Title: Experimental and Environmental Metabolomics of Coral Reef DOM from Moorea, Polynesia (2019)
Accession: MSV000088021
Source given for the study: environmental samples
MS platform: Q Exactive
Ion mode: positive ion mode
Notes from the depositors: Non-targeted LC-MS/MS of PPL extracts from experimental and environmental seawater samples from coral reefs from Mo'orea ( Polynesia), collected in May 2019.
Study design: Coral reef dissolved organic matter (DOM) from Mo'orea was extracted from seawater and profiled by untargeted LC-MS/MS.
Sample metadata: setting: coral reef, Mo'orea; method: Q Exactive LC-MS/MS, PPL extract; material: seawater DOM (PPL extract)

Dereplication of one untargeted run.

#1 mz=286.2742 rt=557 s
strong (>30%): 268.2636 [C17H34NO+ (H2O lost)] 286.2744 [C17H36NO2+ (precursor)]
medium (5-30%): 142.1227 [C8H16NO+] 100.0757 [C5H10NO+] 86.0602 [C4H8NO+] 153.0910
Call: Ion C17H36NO2+, likely [M+H]+ of C17H35NO2; structure open. Estimated probability 0.87.

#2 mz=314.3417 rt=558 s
strong (>30%): 314.3418 [C20H44NO+ (precursor)]
medium (5-30%): 186.2218 [C12H28N+]
weak (<5%): 153.0548 111.1170 [C8H15+] 158.1905 [C10H24N+] 83.0857 [C6H11+] 125.0599 95.0857 [C7H11+] 81.0701 [C6H9+] 125.0962 279.1954 97.1012 [C7H13+] 107.0858 279.2294 261.1853 133.1015 109.1014 [C8H13+]
Call: Best ion formula, uncertain: C20H44NO+. Estimated probability 0.89.

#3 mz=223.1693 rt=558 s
strong (>30%): 187.1482 [C14H19+ (2 H2O lost)] 223.1694 [C14H23O2+ (precursor)] 95.0856 [C7H11+] 205.1588 [C14H21O+ (H2O lost)] 107.0856 [C8H11+] 145.1013 [C11H13+ (C3H10O2 lost)] 163.0578 81.0701 [C6H9+]
medium (5-30%): 93.0700 [C7H9+] 131.0856 105.0699 [C8H9+] 147.1169 [C11H15+ (C3H8O2 lost)] 177.0733 149.0234 121.1013 [C9H13+] 97.0649 [C6H9O+] 161.1326 [C12H17+ (C2H6O2 lost)] 99.0805 [C6H11O+]
Call: Composition C14H23O2+; not identified further. Estimated probability 1.00.

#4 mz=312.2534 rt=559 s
strong (>30%): 277.2159 [C18H29O2+ (H2O + NH3 lost)] 295.2270 [C18H31O3+ (NH3 lost)] 127.1118 [C8H15O+] 155.1431 [C10H19O+]
medium (5-30%): 294.2447 149.0235 95.0491 [C6H7O+] 168.1382 [C10H18NO+] 95.0856 [C7H11+] 103.0754 [C5H11O2+] 107.0856 [C8H11+] 277.1808 121.1013 [C9H13+] 93.0699 [C7H9+] 81.0701 [C6H9+] 186.1490 [C10H20NO2+] 99.0805 [C6H11O+] 109.1012 [C8H13+]
Call: Composition C18H34NO3+; not identified further. Estimated probability 1.00.

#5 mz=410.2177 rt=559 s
strong (>30%): 183.1017 [C10H15O3+] 165.0911 [C10H13O2+]
medium (5-30%): 149.0598 [C9H9O2+] 123.0805 [C8H11O+] 147.0805 [C10H11O+] 95.0492 [C6H7O+] 137.0962 [C9H13O+] 211.0965 [C11H15O4+] 95.0856 [C7H11+] 93.0699 [C7H9+]
weak (<5%): 119.0856 [C9H11+]
Call: Ion C21H32NO7+, likely [M+NH4]+ of C21H28O7; structure open. Estimated probability 0.98.

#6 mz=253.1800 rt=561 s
strong (>30%): 105.0336 [C7H5O+] 163.0755 235.1697 [C15H23O2+ (H2O lost)]
medium (5-30%): 107.0856 [C8H11+] 121.1012 [C9H13+] 203.1799 125.0962 [C8H13O+] 95.0856 [C7H11+] 193.1012 133.1012 [C10H13+] 147.1169 [C11H15+] 119.0856 [C9H11+] 109.1013 [C8H13+] 95.0492 [C6H7O+] 177.1275 [C12H17O+ (C3H8O2 lost)] 217.1590 [C15H21O+ (2 H2O lost)] 81.0702 [C6H9+] 159.1169 [C12H15+ (C3H10O3 lost)]
Call: Ion C15H25O3+, likely [M+H]+ of C15H24O3; structure open. Estimated probability 0.97.

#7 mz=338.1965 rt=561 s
strong (>30%): 199.1328 [C11H19O3+] 213.1484 [C12H21O3+]
medium (5-30%): 103.0753 [C5H11O2+] 109.1011 [C8H13+] 243.1590 [C13H23O4+ (C5H5NO lost)] 137.0960 [C9H13O+] 99.0440 [C5H7O2+] 275.1851 119.0855 [C9H11+] 103.0389 [C4H7O3+]
weak (<5%): 181.1223 [C11H17O2+]
Call: Best ion formula, uncertain: C18H28NO5+. Estimated probability 0.72.

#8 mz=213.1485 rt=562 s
strong (>30%): 99.0441 [C5H7O2+] 213.1483 [C12H21O3+ (precursor)]
medium (5-30%): 119.0856 [C9H11+ (C3H10O3 lost)] 103.0391 [C4H7O3+] 109.1013 [C8H13+] 95.0856 [C7H11+] 91.0543 [C7H7+] 181.1224 [C11H17O2+ (CH4O lost)] 93.0700 [C7H9+] 137.0962 [C9H13O+ (C3H8O2 lost)] 121.1012 [C9H13+ (C3H8O3 lost)] 81.0701 [C6H9+] 125.0598 [C7H9O2+ (C5H12O lost)] 107.0857 [C8H11+] 135.1170 [C10H15+ (C2H6O3 lost)] 79.0544 [C6H7+]
weak (<5%): 151.1120 [C10H15O+ (C2H6O2 lost)] 88.0759
Call: Composition C12H21O3+; not identified further. Estimated probability 1.00. Co-elutes with 7, which gives this ion as a fragment: possibly formed in the source.

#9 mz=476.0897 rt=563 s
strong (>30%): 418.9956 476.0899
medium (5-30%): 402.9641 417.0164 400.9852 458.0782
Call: Unknown.

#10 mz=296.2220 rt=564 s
strong (>30%): 278.2116 [C17H28NO2+ (H2O lost)] 251.1466
medium (5-30%): 296.2182 165.1275 [C11H17O+] 126.0914 [C7H12NO+] 114.0914 [C6H12NO+] 98.0965 [C6H12N+] 205.1047 81.0701 [C6H9+] 96.0808 [C6H10N+] 200.1560 191.0890 250.2167 [C16H28NO+ (CH2O2 lost)] 95.0855 [C7H11+] 163.0577 179.0889 177.0733
Call: Composition C17H30NO3+; not identified further. Estimated probability 1.00.

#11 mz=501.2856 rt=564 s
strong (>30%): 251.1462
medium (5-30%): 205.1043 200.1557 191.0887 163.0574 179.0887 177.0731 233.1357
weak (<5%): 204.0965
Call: Unknown.

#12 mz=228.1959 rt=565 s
strong (>30%): 95.0856 [C7H11+] 175.1482 [C13H19+ (2 H2O + NH3 lost)] 109.1012 [C8H13+] 81.0701 [C6H9+] 83.0857 [C6H11+]
medium (5-30%): 193.1587 [C13H21O+ (H2O + NH3 lost)] 97.1012 [C7H13+] 133.1012 [C10H13+ (C3H13NO2 lost)] 119.0855 [C9H11+] 228.1960 [C13H26NO2+ (precursor)] 93.0700 [C7H9+] 147.1169 [C11H15+ (C2H11NO2 lost)] 151.1482 [C11H19+ (C2H7NO2 lost)] 111.0804 [C7H11O+] 211.1695 [C13H23O2+ (NH3 lost)] 123.1168 [C9H15+] 137.0961 97.0648 [C6H9O+]
Call: Composition C13H26NO2+; not identified further. Likely class: Fatty Acyls. Estimated probability 1.00.
